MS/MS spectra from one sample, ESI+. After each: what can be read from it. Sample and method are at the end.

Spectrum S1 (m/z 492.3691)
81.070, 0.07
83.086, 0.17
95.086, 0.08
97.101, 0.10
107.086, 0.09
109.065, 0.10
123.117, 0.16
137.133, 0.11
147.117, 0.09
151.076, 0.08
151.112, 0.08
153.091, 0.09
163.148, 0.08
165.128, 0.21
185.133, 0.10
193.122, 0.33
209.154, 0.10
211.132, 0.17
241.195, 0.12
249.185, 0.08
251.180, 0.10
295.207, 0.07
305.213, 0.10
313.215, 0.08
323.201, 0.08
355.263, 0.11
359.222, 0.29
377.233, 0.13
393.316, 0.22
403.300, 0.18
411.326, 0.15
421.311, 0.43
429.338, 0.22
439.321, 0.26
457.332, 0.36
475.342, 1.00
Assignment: C29H50NO5+; most likely C29H46O5 as [M+NH4]+. No structure assigned. It comes off at 665 s.
Assigned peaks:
- 475.342: C29H47O5+ loss of NH3
- 457.332: C29H45O4+ loss of H2O + NH3
- 439.321: C29H43O3+ loss of 2 H2O + NH3
- 429.338: C28H45O3+ loss of CH5NO2
- 421.311: C29H41O2+ loss of H9NO3
- 411.326: C28H43O2+ loss of CH7NO3
- 403.300: C29H39O+ loss of H11NO4
- 393.316: C28H41O+ loss of CH9NO4
- 377.233: C22H33O5+ loss of C7H17N
- 305.213: C19H29O3+ loss of C10H21NO2
- 251.180: C19H23+
- 249.185: C16H25O2+
- 241.195: C18H25+
- 211.132: C12H19O3+
- 209.154: C13H21O2+
- 193.122: C12H17O2+
- 185.133: C14H17+
- 165.128: C11H17O+
- 163.148: C12H19+
- 153.091: C9H13O2+
- 151.112: C10H15O+
- 151.076: C9H11O2+
- 147.117: C11H15+
- 137.133: C10H17+
- 123.117: C9H15+
- 109.065: C7H9O+
- 107.086: C8H11+
- 97.101: C7H13+
- 95.086: C7H11+
- 83.086: C6H11+
- 81.070: C6H9+

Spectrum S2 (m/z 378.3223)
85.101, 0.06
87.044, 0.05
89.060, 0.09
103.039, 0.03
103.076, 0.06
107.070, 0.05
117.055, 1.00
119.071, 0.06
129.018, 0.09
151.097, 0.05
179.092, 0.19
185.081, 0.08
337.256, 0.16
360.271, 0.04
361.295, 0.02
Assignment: Not annotated. It comes off at 682 s.

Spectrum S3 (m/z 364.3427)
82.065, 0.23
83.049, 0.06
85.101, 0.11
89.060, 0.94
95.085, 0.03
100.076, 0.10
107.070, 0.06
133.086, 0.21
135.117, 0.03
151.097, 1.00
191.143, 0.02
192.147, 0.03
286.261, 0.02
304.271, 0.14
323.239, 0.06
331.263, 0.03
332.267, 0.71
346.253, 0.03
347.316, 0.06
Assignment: Ion formula C20H46NO4+; adduct and structure open. Likely class: Organooxygen compounds. It comes off at 679 s.
Assigned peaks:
- 347.316: C20H43O4+ loss of NH3
- 151.097: C6H15O4+
- 107.070: C4H11O3+
- 85.101: C6H13+
- 83.049: C5H7O+

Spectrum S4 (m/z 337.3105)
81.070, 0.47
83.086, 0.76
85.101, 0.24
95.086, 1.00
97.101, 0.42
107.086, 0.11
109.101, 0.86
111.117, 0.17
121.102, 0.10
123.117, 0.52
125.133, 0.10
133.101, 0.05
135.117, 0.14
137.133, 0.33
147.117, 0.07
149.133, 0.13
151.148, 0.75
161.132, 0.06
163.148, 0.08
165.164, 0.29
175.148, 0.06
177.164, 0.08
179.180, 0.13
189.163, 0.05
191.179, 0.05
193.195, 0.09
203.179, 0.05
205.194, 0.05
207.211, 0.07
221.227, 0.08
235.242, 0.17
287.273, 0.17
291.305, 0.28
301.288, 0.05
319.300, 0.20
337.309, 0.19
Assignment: Ion formula C22H41O2+; adduct and structure open. It comes off at 689 s.
Assigned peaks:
- 337.309: precursor
- 319.300: C22H39O+ loss of H2O
- 301.288: C22H37+ loss of 2 H2O
- 291.305: C21H39+ loss of CH2O2
- 287.273: C21H35+ loss of CH6O2
- 235.242: C17H31+ loss of C5H10O2
- 221.227: C16H29+ loss of C6H12O2
- 207.211: C15H27+ loss of C7H14O2
- 205.194: C15H25+ loss of C7H16O2
- 193.195: C14H25+ loss of C8H16O2
- 191.179: C14H23+ loss of C8H18O2
- 179.180: C13H23+ loss of C9H18O2
- 177.164: C13H21+ loss of C9H20O2
- 175.148: C13H19+ loss of C9H22O2
- 165.164: C12H21+ loss of C10H20O2
- 163.148: C12H19+ loss of C10H22O2
- 161.132: C12H17+ loss of C10H24O2
- 151.148: C11H19+ loss of C11H22O2
- 149.133: C11H17+ loss of C11H24O2
- 147.117: C11H15+ loss of C11H26O2
- 137.133: C10H17+
- 135.117: C10H15+
- 133.101: C10H13+
- 125.133: C9H17+
- 123.117: C9H15+
- 121.102: C9H13+
- 111.117: C8H15+
- 109.101: C8H13+
- 107.086: C8H11+
- 97.101: C7H13+
- 95.086: C7H11+
- 85.101: C6H13+
- 83.086: C6H11+
- 81.070: C6H9+

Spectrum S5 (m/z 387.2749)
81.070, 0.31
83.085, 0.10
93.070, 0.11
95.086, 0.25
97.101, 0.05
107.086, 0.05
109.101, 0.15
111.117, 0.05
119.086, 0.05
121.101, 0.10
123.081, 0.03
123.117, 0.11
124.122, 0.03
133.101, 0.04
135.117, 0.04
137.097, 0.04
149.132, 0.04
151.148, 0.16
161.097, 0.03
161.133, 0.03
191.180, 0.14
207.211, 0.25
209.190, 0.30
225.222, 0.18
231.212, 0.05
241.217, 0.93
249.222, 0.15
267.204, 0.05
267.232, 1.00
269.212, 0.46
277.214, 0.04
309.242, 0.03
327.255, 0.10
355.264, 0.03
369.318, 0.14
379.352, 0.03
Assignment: C21H39O6+; most likely C21H38O6 as [M+H]+. No structure assigned. It comes off at 666 s.
Assigned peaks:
- 327.255: C19H35O4+ loss of C2H4O2
- 269.212: C16H29O3+ loss of C5H10O3
- 267.232: C17H31O2+ loss of C4H8O4
- 249.222: C17H29O+ loss of C4H10O5
- 241.217: C15H29O2+ loss of C6H10O4
- 225.222: C15H29O+ loss of C6H10O5
- 209.190: C14H25O+ loss of C7H14O5
- 207.211: C15H27+ loss of C6H12O6
- 191.180: C14H23+ loss of C7H16O6
- 151.148: C11H19+
- 133.101: C10H13+
- 123.117: C9H15+
- 121.101: C9H13+
- 119.086: C9H11+
- 111.117: C8H15+
- 109.101: C8H13+
- 107.086: C8H11+
- 97.101: C7H13+
- 95.086: C7H11+
- 93.070: C7H9+
- 83.085: C6H11+
- 81.070: C6H9+

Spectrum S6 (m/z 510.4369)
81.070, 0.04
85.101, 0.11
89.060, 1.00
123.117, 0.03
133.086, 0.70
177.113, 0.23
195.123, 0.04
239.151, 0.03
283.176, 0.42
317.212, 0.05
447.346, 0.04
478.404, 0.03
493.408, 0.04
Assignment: C27H60NO7+; most likely C27H56O7 as [M+NH4]+. No structure assigned. Likely class: Organooxygen compounds. It comes off at 691 s.
Assigned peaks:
- 283.176: C12H27O7+
- 195.123: C8H19O5+
- 85.101: C6H13+
Chance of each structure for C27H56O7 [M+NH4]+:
- CCCCCCCCCCCCCCCOCCOCCOCCOCCOCCOCCO (0.50)
- something else (0.50)

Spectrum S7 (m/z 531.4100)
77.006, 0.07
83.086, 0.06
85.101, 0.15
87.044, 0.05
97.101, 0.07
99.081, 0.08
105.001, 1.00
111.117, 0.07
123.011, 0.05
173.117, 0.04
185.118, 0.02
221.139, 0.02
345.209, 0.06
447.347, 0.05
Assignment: C30H59O5S+; most likely C30H58O5S as [M+H]+. No structure assigned. Likely class: Carboxylic acids and derivatives. It comes off at 674 s.
Assigned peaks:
- 345.209: C18H33O4S+ loss of C12H26O
- 173.117: C9H17O3+
- 123.011: C3H7O3S+
- 111.117: C8H15+
- 105.001: C3H5O2S+
- 99.081: C6H11O+
- 97.101: C7H13+
- 87.044: C4H7O2+
- 85.101: C6H13+
- 83.086: C6H11+
- 77.006: C2H5OS+
Chance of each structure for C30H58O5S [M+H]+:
- Didodecyl 3,3'-sulphinylbispropionate, CCCCCCCCCCCCOC(=O)CC[S+]([O-])CCC(=O)OCCCCCCCCCCCC (0.30)
- CCCCCCCCCCCCOC(=O)CCSCCC(=O)OCCCCCCC(O)CCCCC (0.04)
- CCCCCCCCCCCCOC(=O)CCSCC(O)C(=O)OCCCCCCCCCCCC (0.03)
- CCCCCCCCCCCCOC(=O)CCSCCC(=O)OCCCCCCCCCCCCO (in silico) (0.03)
- something else (0.60)

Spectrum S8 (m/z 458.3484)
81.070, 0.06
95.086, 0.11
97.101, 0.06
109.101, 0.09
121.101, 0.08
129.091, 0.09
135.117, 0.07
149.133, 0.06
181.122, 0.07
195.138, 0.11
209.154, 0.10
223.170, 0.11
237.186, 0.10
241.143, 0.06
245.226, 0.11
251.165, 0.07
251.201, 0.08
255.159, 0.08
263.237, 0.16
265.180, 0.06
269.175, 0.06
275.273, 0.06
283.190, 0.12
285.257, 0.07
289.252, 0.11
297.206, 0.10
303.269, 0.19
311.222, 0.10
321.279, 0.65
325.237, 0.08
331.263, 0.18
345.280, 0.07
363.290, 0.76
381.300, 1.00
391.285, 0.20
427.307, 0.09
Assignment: C25H48NO6+; most likely C25H44O6 as [M+NH4]+. No structure assigned. It comes off at 671 s.
Assigned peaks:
- 427.307: C24H43O6+ loss of CH5N
- 391.285: C24H39O4+ loss of CH9NO2
- 381.300: C23H41O4+ loss of C2H7NO2
- 363.290: C23H39O3+ loss of C2H9NO3
- 345.280: C23H37O2+ loss of C2H11NO4
- 331.263: C22H35O2+ loss of C3H13NO4
- 325.237: C19H33O4+ loss of C6H15NO2
- 321.279: C21H37O2+ loss of C4H11NO4
- 311.222: C18H31O4+ loss of C7H17NO2
- 297.206: C17H29O4+ loss of C8H19NO2
- 283.190: C16H27O4+ loss of C9H21NO2
- 275.273: C20H35+ loss of C5H13NO6
- 269.175: C15H25O4+ loss of C10H23NO2
- 263.237: C18H31O+ loss of C7H17NO5
- 255.159: C14H23O4+
- 251.201: C16H27O2+
- 251.165: C15H23O3+
- 245.226: C18H29+
- 241.143: C13H21O4+
- 237.186: C15H25O2+
- 223.170: C14H23O2+
- 209.154: C13H21O2+
- 195.138: C12H19O2+
- 181.122: C11H17O2+
- 149.133: C11H17+
- 135.117: C10H15+
- 129.091: C7H13O2+
- 121.101: C9H13+
- 109.101: C8H13+
- 97.101: C7H13+
- 95.086: C7H11+
- 81.070: C6H9+

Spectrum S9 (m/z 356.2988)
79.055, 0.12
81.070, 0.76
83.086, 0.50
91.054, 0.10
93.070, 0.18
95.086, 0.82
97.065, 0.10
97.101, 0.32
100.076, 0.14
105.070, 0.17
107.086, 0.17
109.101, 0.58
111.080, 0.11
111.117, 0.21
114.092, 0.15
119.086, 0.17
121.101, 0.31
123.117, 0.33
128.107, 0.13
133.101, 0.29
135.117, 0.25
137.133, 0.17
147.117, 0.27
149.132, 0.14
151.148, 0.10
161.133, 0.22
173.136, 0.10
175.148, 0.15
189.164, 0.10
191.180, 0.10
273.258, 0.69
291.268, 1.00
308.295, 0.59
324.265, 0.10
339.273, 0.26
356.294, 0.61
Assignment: Best formula C21H41NOS as [M+H]+; not identified further. It comes off at 683 s.
Assigned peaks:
- 339.273: C21H39OS+ loss of NH3
- 308.295: C20H38NO+ loss of CH4S
- 291.268: C20H35O+ loss of CH7NS
- 273.258: C20H33+ loss of CH9NOS
- 191.180: C14H23+ loss of C7H19NOS
- 189.164: C14H21+ loss of C7H21NOS
- 175.148: C13H19+ loss of C8H23NOS
- 173.136: C10H21S+ loss of C11H21NO
- 161.133: C12H17+ loss of C9H25NOS
- 151.148: C11H19+
- 149.132: C11H17+
- 147.117: C11H15+
- 137.133: C10H17+
- 135.117: C10H15+
- 133.101: C10H13+
- 128.107: C7H14NO+
- 123.117: C9H15+
- 121.101: C9H13+
- 119.086: C9H11+
- 114.092: C6H12NO+
- 111.117: C8H15+
- 111.080: C7H11O+
- 109.101: C8H13+
- 107.086: C8H11+
- 105.070: C8H9+
- 100.076: C5H10NO+
- 97.101: C7H13+
- 97.065: C6H9O+
- 95.086: C7H11+
- 93.070: C7H9+
- 91.054: C7H7+
- 83.086: C6H11+
- 81.070: C6H9+
- 79.055: C6H7+

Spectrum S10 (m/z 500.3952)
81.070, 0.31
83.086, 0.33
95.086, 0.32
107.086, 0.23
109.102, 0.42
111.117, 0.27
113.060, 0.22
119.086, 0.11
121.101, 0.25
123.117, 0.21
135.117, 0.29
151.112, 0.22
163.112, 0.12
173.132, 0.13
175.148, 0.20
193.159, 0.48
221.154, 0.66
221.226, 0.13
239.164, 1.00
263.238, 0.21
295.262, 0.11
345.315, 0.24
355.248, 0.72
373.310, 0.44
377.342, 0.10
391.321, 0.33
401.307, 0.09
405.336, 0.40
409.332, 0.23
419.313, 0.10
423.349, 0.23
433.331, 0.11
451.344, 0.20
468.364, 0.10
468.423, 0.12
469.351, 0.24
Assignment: C28H54NO6+; most likely C28H50O6 as [M+NH4]+. No structure assigned. It comes off at 689 s.
Assigned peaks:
- 469.351: C27H49O6+ loss of CH5N
- 451.344: C27H47O5+ loss of CH7NO
- 433.331: C27H45O4+ loss of CH9NO2
- 423.349: C26H47O4+ loss of C2H7NO2
- 409.332: C25H45O4+ loss of C3H9NO2
- 405.336: C26H45O3+ loss of C2H9NO3
- 401.307: C26H41O3+ loss of C2H13NO3
- 391.321: C25H43O3+ loss of C3H11NO3
- 377.342: C25H45O2+ loss of C3H9NO4
- 373.310: C25H41O2+ loss of C3H13NO4
- 355.248: C20H35O5+ loss of C8H19NO
- 263.238: C18H31O+
- 239.164: C14H23O3+
- 221.226: C16H29+
- 221.154: C14H21O2+
- 193.159: C13H21O+
- 175.148: C13H19+
- 173.132: C13H17+
- 163.112: C11H15O+
- 151.112: C10H15O+
- 135.117: C10H15+
- 123.117: C9H15+
- 121.101: C9H13+
- 119.086: C9H11+
- 113.060: C6H9O2+
- 111.117: C8H15+
- 109.102: C8H13+
- 107.086: C8H11+
- 95.086: C7H11+
- 83.086: C6H11+
- 81.070: C6H9+

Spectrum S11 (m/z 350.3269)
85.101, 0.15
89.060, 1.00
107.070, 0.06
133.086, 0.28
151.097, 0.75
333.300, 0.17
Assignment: C19H44NO4+; most likely C19H40O4 as [M+NH4]+. No structure assigned. It comes off at 668 s.
Assigned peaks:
- 333.300: C19H41O4+ loss of NH3
- 151.097: C6H15O4+ loss of C13H29N
- 107.070: C4H11O3+
- 85.101: C6H13+
Chance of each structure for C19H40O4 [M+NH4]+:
- 2-[2-(2-tridecoxyethoxy)ethoxy]ethanol, CCCCCCCCCCCCCOCCOCCOCCO (0.50)
- 2-[2-(2-tridecan-2-yloxyethoxy)ethoxy]ethanol, CCCCCCCCCCCC(C)OCCOCCOCCO (0.09)
- something else (0.41)

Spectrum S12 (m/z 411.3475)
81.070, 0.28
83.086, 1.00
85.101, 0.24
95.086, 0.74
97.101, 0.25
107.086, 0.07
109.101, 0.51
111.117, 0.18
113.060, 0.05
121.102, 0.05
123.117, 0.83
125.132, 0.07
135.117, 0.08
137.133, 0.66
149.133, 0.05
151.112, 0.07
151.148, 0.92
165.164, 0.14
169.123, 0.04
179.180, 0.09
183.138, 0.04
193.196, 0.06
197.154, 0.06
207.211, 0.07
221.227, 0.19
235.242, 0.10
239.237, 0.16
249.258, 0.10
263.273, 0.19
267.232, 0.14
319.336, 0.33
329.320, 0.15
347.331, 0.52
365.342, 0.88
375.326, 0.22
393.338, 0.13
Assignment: C25H47O4+; most likely C25H46O4 as [M+H]+. No structure assigned. It comes off at 675 s.
Assigned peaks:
- 393.338: C25H45O3+ loss of H2O
- 375.326: C25H43O2+ loss of 2 H2O
- 365.342: C24H45O2+ loss of CH2O2
- 347.331: C24H43O+ loss of CH2O2 + H2O
- 329.320: C24H41+ loss of CH6O4
- 319.336: C23H43+ loss of C2H4O4
- 267.232: C17H31O2+ loss of C8H16O2
- 263.273: C19H35+ loss of C6H12O4
- 249.258: C18H33+ loss of C7H14O4
- 239.237: C16H31O+ loss of C9H16O3
- 235.242: C17H31+ loss of C8H16O4
- 221.227: C16H29+ loss of C9H18O4
- 207.211: C15H27+
- 197.154: C12H21O2+
- 193.196: C14H25+
- 183.138: C11H19O2+
- 179.180: C13H23+
- 169.123: C10H17O2+
- 165.164: C12H21+
- 151.148: C11H19+
- 151.112: C10H15O+
- 149.133: C11H17+
- 137.133: C10H17+
- 135.117: C10H15+
- 125.132: C9H17+
- 123.117: C9H15+
- 121.102: C9H13+
- 113.060: C6H9O2+
- 111.117: C8H15+
- 109.101: C8H13+
- 107.086: C8H11+
- 97.101: C7H13+
- 95.086: C7H11+
- 85.101: C6H13+
- 83.086: C6H11+
- 81.070: C6H9+

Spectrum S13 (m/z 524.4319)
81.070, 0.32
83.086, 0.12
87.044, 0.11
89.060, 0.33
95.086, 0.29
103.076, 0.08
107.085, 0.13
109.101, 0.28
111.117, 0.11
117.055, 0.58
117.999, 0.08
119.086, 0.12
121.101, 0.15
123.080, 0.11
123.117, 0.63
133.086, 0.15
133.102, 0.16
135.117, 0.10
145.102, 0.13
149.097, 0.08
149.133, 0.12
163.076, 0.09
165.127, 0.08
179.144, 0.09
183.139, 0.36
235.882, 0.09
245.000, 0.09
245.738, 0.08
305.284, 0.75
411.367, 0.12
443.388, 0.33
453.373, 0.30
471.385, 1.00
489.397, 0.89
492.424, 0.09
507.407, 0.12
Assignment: C31H58NO5+; most likely C31H54O5 as [M+NH4]+. No structure assigned. It comes off at 685 s.
Assigned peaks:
- 507.407: C31H55O5+ loss of NH3
- 489.397: C31H53O4+ loss of H2O + NH3
- 471.385: C31H51O3+ loss of 2 H2O + NH3
- 453.373: C31H49O2+ loss of H9NO3
- 443.388: C30H51O2+ loss of CH7NO3
- 305.284: C21H37O+
- 183.139: C11H19O2+
- 179.144: C12H19O+
- 165.127: C11H17O+
- 163.076: C10H11O2+
- 149.133: C11H17+
- 149.097: C10H13O+
- 145.102: C11H13+
- 135.117: C10H15+
- 133.102: C10H13+
- 123.117: C9H15+
- 123.080: C8H11O+
- 121.101: C9H13+
- 119.086: C9H11+
- 117.055: C5H9O3+
- 111.117: C8H15+
- 109.101: C8H13+
- 107.085: C8H11+
- 103.076: C5H11O2+
- 95.086: C7H11+
- 87.044: C4H7O2+
- 83.086: C6H11+
- 81.070: C6H9+

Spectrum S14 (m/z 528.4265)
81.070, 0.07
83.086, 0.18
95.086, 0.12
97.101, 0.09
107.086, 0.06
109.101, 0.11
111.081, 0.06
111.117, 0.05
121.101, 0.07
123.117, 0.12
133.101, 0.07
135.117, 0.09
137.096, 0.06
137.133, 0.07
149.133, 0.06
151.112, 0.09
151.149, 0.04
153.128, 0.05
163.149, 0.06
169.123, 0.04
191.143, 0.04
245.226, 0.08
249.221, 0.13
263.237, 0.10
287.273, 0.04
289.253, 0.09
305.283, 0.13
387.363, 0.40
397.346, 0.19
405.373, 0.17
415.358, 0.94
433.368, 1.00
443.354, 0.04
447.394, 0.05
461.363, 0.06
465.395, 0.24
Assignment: C30H58NO6+; most likely C30H54O6 as [M+NH4]+. No structure assigned. Likely class: Fatty Acyls. It comes off at 678 s.
Assigned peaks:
- 465.395: C29H53O4+ loss of CH5NO2
- 461.363: C29H49O4+ loss of CH9NO2
- 443.354: C29H47O3+ loss of CH11NO3
- 433.368: C28H49O3+ loss of C2H9NO3
- 415.358: C28H47O2+ loss of C2H11NO4
- 405.373: C27H49O2+ loss of C3H9NO4
- 397.346: C28H45O+ loss of C2H13NO5
- 387.363: C27H47O+ loss of C3H11NO5
- 305.283: C21H37O+
- 289.253: C20H33O+
- 287.273: C21H35+
- 263.237: C18H31O+
- 249.221: C17H29O+
- 245.226: C18H29+
- 191.143: C13H19O+
- 169.123: C10H17O2+
- 163.149: C12H19+
- 153.128: C10H17O+
- 151.149: C11H19+
- 151.112: C10H15O+
- 149.133: C11H17+
- 137.133: C10H17+
- 137.096: C9H13O+
- 135.117: C10H15+
- 133.101: C10H13+
- 123.117: C9H15+
- 121.101: C9H13+
- 111.117: C8H15+
- 111.081: C7H11O+
- 109.101: C8H13+
- 107.086: C8H11+
- 97.101: C7H13+
- 95.086: C7H11+
- 83.086: C6H11+
- 81.070: C6H9+

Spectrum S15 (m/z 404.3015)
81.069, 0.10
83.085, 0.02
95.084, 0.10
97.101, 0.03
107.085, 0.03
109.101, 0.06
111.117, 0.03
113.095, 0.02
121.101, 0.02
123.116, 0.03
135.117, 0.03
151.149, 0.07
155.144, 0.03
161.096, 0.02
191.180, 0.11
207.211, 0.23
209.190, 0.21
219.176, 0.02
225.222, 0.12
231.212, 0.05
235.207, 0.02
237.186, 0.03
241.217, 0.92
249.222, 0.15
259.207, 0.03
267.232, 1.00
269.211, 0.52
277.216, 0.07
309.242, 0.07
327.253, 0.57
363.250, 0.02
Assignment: C21H42NO6+; most likely C21H38O6 as [M+NH4]+. No structure assigned. It comes off at 665 s.
Assigned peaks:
- 327.253: C19H35O4+ loss of C2H7NO2
- 309.242: C19H33O3+ loss of C2H9NO3
- 277.216: C18H29O2+ loss of C3H13NO4
- 269.211: C16H29O3+ loss of C5H13NO3
- 267.232: C17H31O2+ loss of C4H11NO4
- 241.217: C15H29O2+ loss of C6H13NO4
- 225.222: C15H29O+ loss of C6H13NO5
- 209.190: C14H25O+ loss of C7H17NO5
- 207.211: C15H27+ loss of C6H15NO6
- 191.180: C14H23+
- 151.149: C11H19+
- 109.101: C8H13+
- 81.069: C6H9+

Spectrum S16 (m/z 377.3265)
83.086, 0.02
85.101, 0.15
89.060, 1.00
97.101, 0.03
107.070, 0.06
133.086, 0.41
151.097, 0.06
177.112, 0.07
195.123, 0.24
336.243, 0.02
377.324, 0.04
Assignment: C21H45O5+; most likely C21H44O5 as [M+H]+. No structure assigned. Likely class: Organooxygen compounds. It comes off at 667 s.
Assigned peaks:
- 377.324: precursor
- 195.123: C8H19O5+ loss of C13H26
- 151.097: C6H15O4+
- 107.070: C4H11O3+
- 85.101: C6H13+
Chance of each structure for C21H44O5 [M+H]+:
- 2-[2-[2-(2-tridecoxyethoxy)ethoxy]ethoxy]ethanol, CCCCCCCCCCCCCOCCOCCOCCOCCO (0.43)
- 2-[2-[2-[2-(11-methyldodecoxy)ethoxy]ethoxy]ethoxy]ethanol, CC(C)CCCCCCCCCCOCCOCCOCCOCCO (0.05)
- something else (0.52)

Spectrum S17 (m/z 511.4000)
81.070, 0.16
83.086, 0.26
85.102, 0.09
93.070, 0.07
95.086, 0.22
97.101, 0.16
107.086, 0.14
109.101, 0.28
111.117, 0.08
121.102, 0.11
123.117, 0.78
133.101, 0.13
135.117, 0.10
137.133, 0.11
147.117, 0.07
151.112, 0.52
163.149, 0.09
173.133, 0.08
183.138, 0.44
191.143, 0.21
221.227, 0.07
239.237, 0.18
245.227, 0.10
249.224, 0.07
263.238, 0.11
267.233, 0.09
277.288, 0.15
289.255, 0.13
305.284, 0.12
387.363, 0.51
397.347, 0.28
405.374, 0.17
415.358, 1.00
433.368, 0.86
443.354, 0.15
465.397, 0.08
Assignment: C30H55O6+; most likely C30H54O6 as [M+H]+. No structure assigned. It comes off at 683 s.
Assigned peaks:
- 465.397: C29H53O4+ loss of CH2O2
- 443.354: C29H47O3+ loss of CH8O3
- 433.368: C28H49O3+ loss of C2H6O3
- 415.358: C28H47O2+ loss of C2H8O4
- 405.374: C27H49O2+ loss of C3H6O4
- 397.347: C28H45O+ loss of C2H10O5
- 387.363: C27H47O+ loss of C3H8O5
- 305.284: C21H37O+
- 289.255: C20H33O+
- 277.288: C20H37+
- 267.233: C17H31O2+
- 263.238: C18H31O+
- 245.227: C18H29+
- 239.237: C16H31O+
- 221.227: C16H29+
- 191.143: C13H19O+
- 183.138: C11H19O2+
- 173.133: C13H17+
- 163.149: C12H19+
- 151.112: C10H15O+
- 147.117: C11H15+
- 137.133: C10H17+
- 135.117: C10H15+
- 133.101: C10H13+
- 123.117: C9H15+
- 121.102: C9H13+
- 111.117: C8H15+
- 109.101: C8H13+
- 107.086: C8H11+
- 97.101: C7H13+
- 95.086: C7H11+
- 93.070: C7H9+
- 85.102: C6H13+
- 83.086: C6H11+
- 81.070: C6H9+

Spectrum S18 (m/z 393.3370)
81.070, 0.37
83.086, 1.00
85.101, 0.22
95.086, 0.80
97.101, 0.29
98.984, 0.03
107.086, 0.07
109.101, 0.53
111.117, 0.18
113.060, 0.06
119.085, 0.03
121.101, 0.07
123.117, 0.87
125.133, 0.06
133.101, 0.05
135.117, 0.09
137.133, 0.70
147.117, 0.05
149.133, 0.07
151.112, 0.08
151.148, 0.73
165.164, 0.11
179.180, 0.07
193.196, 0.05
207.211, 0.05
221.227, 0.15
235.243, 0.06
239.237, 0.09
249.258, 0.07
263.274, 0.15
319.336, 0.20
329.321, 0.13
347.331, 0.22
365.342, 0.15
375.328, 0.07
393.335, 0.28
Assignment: Ion formula C25H45O3+; adduct and structure open. It comes off at 675 s.
Assigned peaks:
- 393.335: precursor
- 375.328: C25H43O2+ loss of H2O
- 365.342: C24H45O2+ loss of CO
- 347.331: C24H43O+ loss of CH2O2
- 329.321: C24H41+ loss of CH2O2 + H2O
- 319.336: C23H43+ loss of C2H2O3
- 263.274: C19H35+ loss of C6H10O3
- 249.258: C18H33+ loss of C7H12O3
- 239.237: C16H31O+ loss of C9H14O2
- 235.243: C17H31+ loss of C8H14O3
- 221.227: C16H29+ loss of C9H16O3
- 207.211: C15H27+ loss of C10H18O3
- 193.196: C14H25+
- 179.180: C13H23+
- 165.164: C12H21+
- 151.148: C11H19+
- 151.112: C10H15O+
- 149.133: C11H17+
- 147.117: C11H15+
- 137.133: C10H17+
- 135.117: C10H15+
- 133.101: C10H13+
- 125.133: C9H17+
- 123.117: C9H15+
- 121.101: C9H13+
- 113.060: C6H9O2+
- 111.117: C8H15+
- 109.101: C8H13+
- 107.086: C8H11+
- 97.101: C7H13+
- 95.086: C7H11+
- 85.101: C6H13+
- 83.086: C6H11+
- 81.070: C6H9+

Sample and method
Source given for the study: environmental samples
Acquired on: Q Exactive
Preparation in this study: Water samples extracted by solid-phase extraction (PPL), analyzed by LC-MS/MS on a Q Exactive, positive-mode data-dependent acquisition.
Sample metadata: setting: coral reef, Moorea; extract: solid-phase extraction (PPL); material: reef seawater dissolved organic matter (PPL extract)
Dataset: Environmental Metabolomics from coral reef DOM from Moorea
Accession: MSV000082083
